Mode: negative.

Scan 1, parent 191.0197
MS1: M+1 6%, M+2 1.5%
strong (>30%): 85.029 [C4H5O2- loss of C2H2O5] 87.008 [C3H3O3- loss of C3H4O4] 111.008 [C5H3O3- loss of CH4O4]
medium (5-30%): 41.003 [C2HO- loss of C4H6O6] 43.018 [C2H3O- loss of C4H4O6] 57.034 [C3H5O- loss of C3H2O6] 59.013 [C2H3O2- acetate or sugar cross-ring ion] 67.019 [C4H3O- loss of C2H4O6]
weak (<5%): 129.019 [C5H5O4- loss of CH2O3] 191.019 [C6H7O7- (precursor)]
Best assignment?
[M-H]- of Citric acid (C6H8O7); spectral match. O=C(O)CC(O)(CC(=O)O)C(=O)O. Compound class: Carboxylic acids and derivatives. Observed at 544 s. Energy setting: 35.

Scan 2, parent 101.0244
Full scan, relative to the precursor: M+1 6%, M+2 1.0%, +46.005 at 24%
strong (>30%): 41.003 [C2HO- loss of C2H4O2] 57.034 [C3H5O- loss of CO2]
medium (5-30%): 59.013 [C2H3O2- loss of C2H2O] 60.017
weak (<5%): 43.019 55.019 73.029 83.013 101.024 [C4H5O3- (precursor)]
What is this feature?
The ion is C4H5O3-. Estimated probability 1.00. Observed at 544 s. Energy setting: 35.

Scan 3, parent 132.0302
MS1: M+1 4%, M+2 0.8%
strong (>30%): 43.019 [C2H3O- loss of C2H3NO3] 71.013 [C3H3O2- loss of CH3NO2] 115.003 [C4H3O4- loss of NH3]
medium (5-30%): 41.003 [C2HO- loss of C2H5NO3] 44.998 [CHO2- loss of C3H5NO2] 59.013 [C2H3O2- loss of C2H3NO2] 72.017 72.993 [C2HO3- loss of C2H5NO] 73.029 [C3H5O2- loss of CHNO2] 88.040 [C3H6NO2- loss of CO2] 89.024 [C3H5O3- loss of HNCO] 89.043
weak (<5%): 76.970 116.007
Best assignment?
The ion is C4H6NO4-. Estimated probability 1.00. Observed at 544 s. Energy setting: 35.

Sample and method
Species: Homo sapiens
Mass spectrometer: Thermo Orbitrap Fusion Lumos Tribrid
Study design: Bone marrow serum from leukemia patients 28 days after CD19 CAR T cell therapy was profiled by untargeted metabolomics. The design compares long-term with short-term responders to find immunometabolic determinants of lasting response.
Sample metadata: method: HILIC negative; material: bone marrow serum; time: day 28 after CAR T infusion; clinical group: leukemia, long-term responder to CD19 CAR T therapy; treatment: CD19 CAR T cell therapy
Dataset: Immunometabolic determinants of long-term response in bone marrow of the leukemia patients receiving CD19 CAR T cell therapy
